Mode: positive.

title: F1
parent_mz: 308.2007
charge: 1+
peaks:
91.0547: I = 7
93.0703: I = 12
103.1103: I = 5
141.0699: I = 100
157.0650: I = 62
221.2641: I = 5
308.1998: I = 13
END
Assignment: Peaks explained: 157.0650 C11H9O+, 141.0699 C11H9+, 93.0703 C7H9+, 91.0547 C7H7+. The ion is C21H26NO+. Class: Naphthalenes. (p = 0.99). RT = 6.7 min

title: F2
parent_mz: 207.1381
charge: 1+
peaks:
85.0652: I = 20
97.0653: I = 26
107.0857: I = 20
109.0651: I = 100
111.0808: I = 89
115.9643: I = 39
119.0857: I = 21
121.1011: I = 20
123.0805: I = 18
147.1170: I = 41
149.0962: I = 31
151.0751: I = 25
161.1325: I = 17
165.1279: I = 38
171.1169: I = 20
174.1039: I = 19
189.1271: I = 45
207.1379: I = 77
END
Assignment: Fragment formulas: 189.1271 C13H17O+, 111.0808 C7H11O+, 109.0651 C7H9O+. The ion is C13H19O2+. (p = 1.00). RT = 6.8 min

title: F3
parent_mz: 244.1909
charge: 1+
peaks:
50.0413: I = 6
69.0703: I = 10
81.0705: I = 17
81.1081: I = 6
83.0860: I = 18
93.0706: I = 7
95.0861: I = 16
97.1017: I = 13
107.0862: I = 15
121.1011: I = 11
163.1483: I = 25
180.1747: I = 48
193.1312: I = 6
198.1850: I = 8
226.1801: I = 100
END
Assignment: C13H26NO3+; most likely C13H25NO3 as [M+H]+. No structure assigned. Class: Fatty Acyls. (p = 0.95). RT = 6.8 min.
Chance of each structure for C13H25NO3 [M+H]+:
- 13-amino-13-oxotridecanoic acid, NC(=O)CCCCCCCCCCCC(=O)O (in silico): 0.21
- other: 0.79

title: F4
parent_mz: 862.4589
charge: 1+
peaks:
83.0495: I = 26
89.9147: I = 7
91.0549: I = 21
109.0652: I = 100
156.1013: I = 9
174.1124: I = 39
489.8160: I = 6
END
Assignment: C45H68NO15+; most likely C45H67NO15 as [M+H]+. No structure assigned. (p = 0.95). RT = 6.8 min.
Chance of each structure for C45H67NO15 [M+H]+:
- CCC(=O)OC1C(C)OC(OC2C(C)OC(OC3C(CC=O)CC(C)C(O)C=CC=CCC(C)OC(=O)CC(OC(=O)c4ccccc4)C3OC)C(O)C2N(C)C)CC1(C)O: 0.30
- COC1C(OC(C)=O)CC(=O)OC(C)CC=CC=CC(O)C(C)CC(CC=O)C1OC1OC(C)C(OC2CC(C)(O)C(OC(=O)Cc3ccccc3)C(C)O2)C(N(C)C)C1O (in silico): 0.09
- other: 0.61

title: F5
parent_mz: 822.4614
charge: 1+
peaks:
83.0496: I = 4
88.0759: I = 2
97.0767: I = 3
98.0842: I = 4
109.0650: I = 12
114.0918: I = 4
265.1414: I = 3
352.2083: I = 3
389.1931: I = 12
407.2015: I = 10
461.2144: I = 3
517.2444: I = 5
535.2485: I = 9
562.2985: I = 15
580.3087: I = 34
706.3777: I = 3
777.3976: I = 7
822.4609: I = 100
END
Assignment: C41H69NNaO14+; most likely C41H69NO14 as [M+Na]+. No structure assigned. (p = 0.98). RT = 6.8 min.
Chance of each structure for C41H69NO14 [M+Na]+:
- Leucomycin A13, CCCCCC(=O)OC1C(C)OC(OC2C(C)OC(OC3C(CC=O)CC(C)C(O)C=CC=CCC(C)OC(=O)CC(O)C3OC)C(O)C2N(C)C)CC1(C)O: 0.43
- COC1C(O)CC(=O)OC(C)CC=CC=CC(O)C(C)CC(CC=O)C1OC1OC(C)C(OC2CC(C)(O)C(OC(=O)CCC(C)C)C(C)O2)C(N(C)C)C1O: 0.07
- CCCCCC(=O)OC1(C)CC(OC2C(C)OC(OC3C(CC=O)CC(C)C(O)C=CC=CCC(C)OC(=O)CC(O)C3OC)C(O)C2N(C)C)OC(C)C1O: 0.05
- other: 0.45

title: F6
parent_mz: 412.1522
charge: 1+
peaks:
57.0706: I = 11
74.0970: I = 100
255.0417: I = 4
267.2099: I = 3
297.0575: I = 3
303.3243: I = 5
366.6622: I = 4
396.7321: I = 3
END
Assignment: Unassigned. RT = 6.9 min

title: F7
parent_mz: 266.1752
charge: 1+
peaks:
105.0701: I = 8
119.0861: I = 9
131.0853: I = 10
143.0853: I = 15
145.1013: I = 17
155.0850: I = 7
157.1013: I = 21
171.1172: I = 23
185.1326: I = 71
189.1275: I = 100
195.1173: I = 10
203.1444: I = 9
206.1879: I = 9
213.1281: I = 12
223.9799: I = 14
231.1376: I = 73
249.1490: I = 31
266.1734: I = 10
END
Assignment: Fragment formulas: 249.1490 C15H21O3+, 231.1376 C15H19O2+, 189.1275 C13H17O+, 185.1326 C14H17+. C15H24NO3+; most likely C15H20O3 as [M+NH4]+. No structure assigned. Class: Prenol lipids. (p = 0.94). RT = 6.9 min.
Chance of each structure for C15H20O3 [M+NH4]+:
- parthenolide, C=C1C(=O)OC2C1CCC(C)=CCCC1(C)OC21: 0.14
- C=C1C(=O)OC2CC(C)C(CCC(C)=O)=CCC12: 0.04
- other: 0.82

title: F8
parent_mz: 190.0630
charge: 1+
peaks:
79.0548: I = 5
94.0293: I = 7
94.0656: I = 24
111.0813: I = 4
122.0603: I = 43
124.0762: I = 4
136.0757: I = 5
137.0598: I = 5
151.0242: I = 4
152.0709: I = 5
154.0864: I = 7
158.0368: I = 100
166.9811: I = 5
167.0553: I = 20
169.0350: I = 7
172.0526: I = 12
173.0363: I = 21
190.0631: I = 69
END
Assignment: Peaks explained: 158.0368 C7H9ClNO+, 122.0603 C7H8NO+, 94.0656 C6H8N+. The ion is C8H13ClNO2+. (p = 0.98). RT = 7.0 min

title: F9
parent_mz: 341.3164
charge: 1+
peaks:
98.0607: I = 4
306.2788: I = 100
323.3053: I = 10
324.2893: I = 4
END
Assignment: Peaks explained: 323.3053 C20H39N2O+, 306.2788 C20H36NO+. The ion is C20H41N2O2+. (p = 1.00). RT = 7.0 min

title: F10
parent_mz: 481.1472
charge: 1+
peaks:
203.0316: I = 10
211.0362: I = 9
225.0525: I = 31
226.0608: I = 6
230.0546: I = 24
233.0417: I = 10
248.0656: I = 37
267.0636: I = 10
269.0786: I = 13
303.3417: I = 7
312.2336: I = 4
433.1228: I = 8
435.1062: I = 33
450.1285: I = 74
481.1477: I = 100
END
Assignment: Fragments: 435.1062 C22H20NaO8+, 269.0786 C14H14NaO4+, 267.0636 C14H12NaO4+, 233.0417 C10H10NaO5+, 225.0525 C12H10NaO3+, 203.0316 C9H8NaO4+. C24H26NaO9+; most likely C24H26O9 as [M+Na]+. No structure assigned. (p = 0.95). RT = 7.1 min

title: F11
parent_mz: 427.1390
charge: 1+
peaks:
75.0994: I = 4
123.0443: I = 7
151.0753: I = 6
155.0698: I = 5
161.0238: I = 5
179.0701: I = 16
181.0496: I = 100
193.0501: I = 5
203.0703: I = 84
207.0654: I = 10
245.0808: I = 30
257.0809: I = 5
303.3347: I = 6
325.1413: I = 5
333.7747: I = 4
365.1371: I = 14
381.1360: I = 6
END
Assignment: C23H23O8+; most likely C23H22O8 as [M+H]+. No structure assigned. (p = 0.99). RT = 7.1 min.
Chance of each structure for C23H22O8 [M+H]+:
- COc1cc2c(cc1OC)C1(O)C(=O)c3ccc4c(c3OC1C(O)O2)C=CC(C)(C)O4: 0.18
- COc1cc2c(cc1OC)C(=O)C(Oc1c(C(=O)O)ccc3c1C=CC(C)(C)O3)CO2: 0.08
- C=C(C)C1Cc2c(ccc3c2OC2C(O)Oc4cc(OC)c(OC)cc4C2(O)C3=O)O1: 0.07
- other: 0.67

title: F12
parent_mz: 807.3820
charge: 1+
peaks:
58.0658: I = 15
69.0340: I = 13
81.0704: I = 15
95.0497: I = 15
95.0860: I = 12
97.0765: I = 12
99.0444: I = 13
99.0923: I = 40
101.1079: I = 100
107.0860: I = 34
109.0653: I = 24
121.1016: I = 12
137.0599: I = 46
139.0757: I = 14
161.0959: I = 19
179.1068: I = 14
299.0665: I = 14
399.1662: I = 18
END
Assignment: The ion is C42H55N4O12+. (p = 0.92). RT = 7.1 min

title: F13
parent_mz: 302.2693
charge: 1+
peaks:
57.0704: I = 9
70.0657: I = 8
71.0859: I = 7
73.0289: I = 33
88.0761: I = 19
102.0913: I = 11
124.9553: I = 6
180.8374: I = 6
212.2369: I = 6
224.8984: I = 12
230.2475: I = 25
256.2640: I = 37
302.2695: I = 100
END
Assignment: C17H36NO3+; most likely C17H35NO3 as [M+H]+. No structure assigned. (p = 0.75). RT = 7.3 min

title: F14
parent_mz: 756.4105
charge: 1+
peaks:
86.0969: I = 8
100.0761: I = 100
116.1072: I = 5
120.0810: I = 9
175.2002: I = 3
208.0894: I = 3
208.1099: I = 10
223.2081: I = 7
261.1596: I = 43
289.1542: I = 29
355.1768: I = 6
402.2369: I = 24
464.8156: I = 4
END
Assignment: Assigned ions: 402.2369 C16H37ClN3O6+, 289.1542 C16H21N2O3+, 261.1596 C15H21N2O2+, 208.1099 C9H19ClNO2+, 120.0810 C8H10N+, 100.0761 C5H10NO+. C40H59ClN5O7+; most likely C40H58ClN5O7 as [M+H]+. No structure assigned. (p = 0.94). RT = 7.4 min.
Chance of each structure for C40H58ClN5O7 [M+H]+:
- CC(C)CC(NC(=O)C(CCc1ccccc1)NC(=O)CN1CCOCC1)C(=O)NC(Cc1ccccc1)C(=O)NC(CC(C)C)C(=O)C(C)(Cl)CO: 0.48
- CC(C)CC(NC(=O)C(CCc1ccccc1)NC(=O)CN1CCOCC1)C(=O)NC(Cc1ccccc1)C(=O)NC(CC(C)C)C(=O)C(C)(O)CCl: 0.31
- other: 0.21

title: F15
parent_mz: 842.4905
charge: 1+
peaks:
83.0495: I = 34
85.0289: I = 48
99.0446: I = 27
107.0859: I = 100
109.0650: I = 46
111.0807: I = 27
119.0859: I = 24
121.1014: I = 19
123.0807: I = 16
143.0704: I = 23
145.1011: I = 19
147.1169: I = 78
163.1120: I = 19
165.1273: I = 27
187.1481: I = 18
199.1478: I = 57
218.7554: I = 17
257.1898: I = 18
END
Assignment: C43H72NO15+; most likely C43H68O15 as [M+NH4]+. No structure assigned. (p = 0.95). RT = 7.5 min.
Chance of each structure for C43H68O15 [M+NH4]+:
- CCC1C=C(C)C(O)CC=CC=C(COC2OC(C)C(O)C(O)C2OC)C(=O)OC(C(C)O)CC=C(C)C=C(C)C1OC1OC(C)(C)C(OC(=O)C(C)C)C(O)C1O: 0.14
- other: 0.86

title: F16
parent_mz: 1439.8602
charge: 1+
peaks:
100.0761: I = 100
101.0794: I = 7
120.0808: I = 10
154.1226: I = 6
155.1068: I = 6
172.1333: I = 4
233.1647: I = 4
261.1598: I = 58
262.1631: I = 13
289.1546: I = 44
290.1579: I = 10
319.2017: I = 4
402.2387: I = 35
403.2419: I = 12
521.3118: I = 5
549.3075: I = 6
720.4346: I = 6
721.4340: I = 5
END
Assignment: The ion is C80H115N10O14+. (p = 1.00). RT = 7.6 min.
Chance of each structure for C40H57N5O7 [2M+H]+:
- Carfilzomib, CC(C)CC(NC(=O)C(CCc1ccccc1)NC(=O)CN1CCOCC1)C(=O)NC(Cc1ccccc1)C(=O)NC(CC(C)C)C(=O)C1(C)CO1: 0.30
- CCC(C)C(NC(=O)C(CCc1ccccc1)NC(=O)CN1CCOCC1)C(=O)NC(Cc1ccccc1)C(=O)NC(CC(C)C)C(=O)C1(C)CO1: 0.05
- CCCCC(NC(=O)C(Cc1ccccc1)NC(=O)C(CC(C)C)NC(=O)C(CCc1ccccc1)NC(=O)CN1CCOCC1)C(=O)C1(C)CO1: 0.04
- CCC(C)C(NC(=O)C(Cc1ccccc1)NC(=O)C(CC(C)C)NC(=O)C(CCc1ccccc1)NC(=O)CN1CCOCC1)C(=O)C1(C)CO1: 0.03
- other: 0.58

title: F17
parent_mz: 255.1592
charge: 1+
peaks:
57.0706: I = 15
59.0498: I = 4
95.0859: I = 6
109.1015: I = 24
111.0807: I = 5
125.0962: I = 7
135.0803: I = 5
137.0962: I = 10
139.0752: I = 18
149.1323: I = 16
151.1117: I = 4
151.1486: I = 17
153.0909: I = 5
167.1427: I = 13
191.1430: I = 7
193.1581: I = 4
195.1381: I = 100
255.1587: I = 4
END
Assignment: Fragments: 195.1381 C12H19O2+, 151.1486 C11H19+, 139.0752 C8H11O2+, 109.1015 C8H13+. C14H23O4+; most likely C14H22O4 as [M+H]+. No structure assigned. (p = 0.91). RT = 7.8 min

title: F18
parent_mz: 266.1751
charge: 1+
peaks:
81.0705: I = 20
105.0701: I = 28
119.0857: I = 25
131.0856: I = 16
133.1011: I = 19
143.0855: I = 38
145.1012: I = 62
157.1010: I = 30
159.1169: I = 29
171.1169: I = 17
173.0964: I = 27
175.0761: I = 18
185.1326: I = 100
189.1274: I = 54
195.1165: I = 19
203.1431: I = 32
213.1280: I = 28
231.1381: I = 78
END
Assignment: C15H24NO3+; most likely C15H20O3 as [M+NH4]+. No structure assigned. Class: Prenol lipids. (p = 0.99). RT = 7.9 min.
Chance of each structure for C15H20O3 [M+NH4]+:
- parthenolide, C=C1C(=O)OC2C1CCC(C)=CCCC1(C)OC21: 0.26
- C=C1C(=O)OC2CC(C)C(CCC(C)=O)=CCC12: 0.04
- other: 0.70

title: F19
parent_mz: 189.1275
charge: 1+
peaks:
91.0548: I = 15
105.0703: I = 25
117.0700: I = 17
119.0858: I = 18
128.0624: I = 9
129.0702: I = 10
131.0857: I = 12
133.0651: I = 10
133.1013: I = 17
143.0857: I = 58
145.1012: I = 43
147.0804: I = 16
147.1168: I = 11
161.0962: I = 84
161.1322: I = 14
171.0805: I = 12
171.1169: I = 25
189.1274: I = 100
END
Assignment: Main product ions: 161.0962 C11H13O+, 143.0857 C11H11+. The ion is C13H17O+. (p = 1.00). RT = 7.9 min

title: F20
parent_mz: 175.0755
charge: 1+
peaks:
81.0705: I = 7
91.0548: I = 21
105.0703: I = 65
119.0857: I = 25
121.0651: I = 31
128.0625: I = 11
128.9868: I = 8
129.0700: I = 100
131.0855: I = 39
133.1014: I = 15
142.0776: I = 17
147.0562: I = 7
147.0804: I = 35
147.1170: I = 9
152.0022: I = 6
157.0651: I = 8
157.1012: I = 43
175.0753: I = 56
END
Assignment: Assigned ions: 131.0855 C10H11+, 129.0700 C10H9+, 105.0703 C8H9+. The ion is C11H11O2+. (p = 1.00). RT = 7.9 min

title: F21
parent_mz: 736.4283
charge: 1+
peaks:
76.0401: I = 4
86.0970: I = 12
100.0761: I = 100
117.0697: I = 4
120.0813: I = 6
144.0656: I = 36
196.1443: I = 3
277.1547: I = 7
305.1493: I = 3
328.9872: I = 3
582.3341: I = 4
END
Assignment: Fragments: 277.1547 C15H21N2O3+, 144.0656 C6H10NO3+, 100.0761 C5H10NO+, 86.0970 C5H12N+. C40H58N5O8+; most likely C40H57N5O8 as [M+H]+. No structure assigned. (p = 0.97). RT = 7.9 min.
Chance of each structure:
- CC(C)CC(NC(=O)C(CCc1ccccc1)NC(=O)C[N+]1([O-])CCOCC1)C(=O)NC(Cc1ccccc1)C(=O)NC(CC(C)C)C(=O)C1(C)CO1 as [M+H]+ (in silico): 0.12
- CC(C)CC(NC(=O)C(CCc1ccccc1)NC(=O)CN1CCOCC1)C(=O)NC(Cc1ccccc1)C(=O)NC(CC(C)C)C(=O)C1(CO)CO1 as [M+H]+: 0.04
- COC(=O)C=CC(CC(C)C)NC(=O)C(Cc1ccccc1)NC(=O)C(CC(C)C)NC(=O)C(CCc1ccccc1)NC(=O)C[N+]1([O-])CCOCC1 as [M+H]+ (in silico): 0.03
- CC(C)CC(NC(=O)C(CCc1ccccc1)NC(=O)C[N+]1([O-])CCOCC1)C(=O)NC(Cc1ccccc1)C(=O)NC(CC(C)C)C(=O)C(C)(O)CO as [M+H-H2O]+ (in silico): 0.03
- other: 0.78

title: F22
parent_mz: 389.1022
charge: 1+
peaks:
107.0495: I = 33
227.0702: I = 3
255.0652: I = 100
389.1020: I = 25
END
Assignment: C23H17O6+; most likely C23H16O6 as [M+H]+. No structure assigned. Class: Isoflavonoids. (p = 0.99). RT = 8.1 min

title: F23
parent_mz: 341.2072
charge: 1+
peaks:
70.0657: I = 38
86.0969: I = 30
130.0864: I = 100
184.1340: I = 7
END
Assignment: C17H29N2O5+; most likely C17H28N2O5 as [M+H]+. No structure assigned. Class: Carboxylic acids and derivatives. (p = 0.98). RT = 8.1 min

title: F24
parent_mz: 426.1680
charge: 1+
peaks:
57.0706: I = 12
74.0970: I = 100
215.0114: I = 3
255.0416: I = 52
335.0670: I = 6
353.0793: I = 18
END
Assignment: No annotation. RT = 8.1 min

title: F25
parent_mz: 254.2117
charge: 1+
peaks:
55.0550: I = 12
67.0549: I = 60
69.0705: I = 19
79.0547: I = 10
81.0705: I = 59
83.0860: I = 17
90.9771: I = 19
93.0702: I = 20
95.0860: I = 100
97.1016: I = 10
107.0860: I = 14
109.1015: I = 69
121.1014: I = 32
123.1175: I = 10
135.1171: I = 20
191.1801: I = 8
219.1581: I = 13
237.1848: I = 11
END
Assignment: The ion is C15H28NO2+. (p = 1.00). RT = 8.7 min

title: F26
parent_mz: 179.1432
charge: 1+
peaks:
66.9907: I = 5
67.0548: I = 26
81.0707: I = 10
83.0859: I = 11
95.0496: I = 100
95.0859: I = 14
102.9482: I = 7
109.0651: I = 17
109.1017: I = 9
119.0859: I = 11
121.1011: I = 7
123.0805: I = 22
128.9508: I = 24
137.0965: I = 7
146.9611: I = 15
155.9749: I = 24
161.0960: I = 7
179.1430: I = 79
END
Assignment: The ion is C12H19O+. (p = 1.00). RT = 8.9 min

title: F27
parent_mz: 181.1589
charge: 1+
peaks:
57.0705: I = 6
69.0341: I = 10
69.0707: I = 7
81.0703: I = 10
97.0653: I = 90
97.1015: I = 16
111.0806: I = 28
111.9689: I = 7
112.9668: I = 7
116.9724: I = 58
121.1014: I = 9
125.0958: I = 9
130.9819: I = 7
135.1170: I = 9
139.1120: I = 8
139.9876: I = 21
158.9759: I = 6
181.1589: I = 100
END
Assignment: The ion is C12H21O+. Class: Organooxygen compounds. (p = 1.00). RT = 9.1 min

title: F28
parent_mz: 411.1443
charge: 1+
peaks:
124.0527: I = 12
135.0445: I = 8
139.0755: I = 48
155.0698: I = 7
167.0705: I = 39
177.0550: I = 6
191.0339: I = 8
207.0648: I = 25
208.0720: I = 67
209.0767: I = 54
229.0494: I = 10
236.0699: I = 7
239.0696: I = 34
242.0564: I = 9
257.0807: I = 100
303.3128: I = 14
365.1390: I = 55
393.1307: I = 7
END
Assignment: C23H23O7+; most likely C23H22O7 as [M+H]+. No structure assigned. (p = 0.98). RT = 9.2 min.
Chance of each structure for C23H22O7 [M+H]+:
- Tephrosin, COc1cc2c(cc1OC)C1(O)C(=O)c3ccc4c(c3OC1CO2)C=CC(C)(C)O4: 0.28
- alpha-Toxicarol, COc1cc2c(cc1OC)C1C(=O)c3c(O)cc4c(c3OC1CO2)C=CC(C)(C)O4: 0.12
- [IIN-based: Match], C=C(C)C1Cc2c(ccc3c2OC2COc4cc(OC)c(OC)cc4C2(O)C3=O)O1: 0.09
- COc1cc2c(cc1OC)C1C(=O)c3ccc4c(c3OC1C(O)O2)C=CC(C)(C)O4: 0.08
- Sarcolobine, COc1cc2c(cc1OC)C1(O)C(=O)c3ccc4c(c3OC1CO2)C1C(O4)C1(C)C: 0.07
- other: 0.36

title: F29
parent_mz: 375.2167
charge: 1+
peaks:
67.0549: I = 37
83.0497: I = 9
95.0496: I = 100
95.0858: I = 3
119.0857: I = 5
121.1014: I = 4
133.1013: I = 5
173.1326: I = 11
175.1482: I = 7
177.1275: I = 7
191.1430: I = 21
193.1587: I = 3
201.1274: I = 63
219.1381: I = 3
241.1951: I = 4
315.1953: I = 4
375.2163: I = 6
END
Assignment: Fragment formulas: 201.1274 C14H17O+, 191.1430 C13H19O+, 95.0496 C6H7O+, 67.0549 C5H7+. The ion is C22H31O5+. Class: Prenol lipids. (p = 1.00). RT = 9.2 min

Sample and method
Acquired on: Q Exactive HF
Preparation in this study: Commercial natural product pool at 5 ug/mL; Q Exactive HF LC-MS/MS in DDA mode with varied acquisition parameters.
Dose: 5 ug/mL
Method: DDA, monoisotopic selection on
Material: commercial natural products pool
Dataset: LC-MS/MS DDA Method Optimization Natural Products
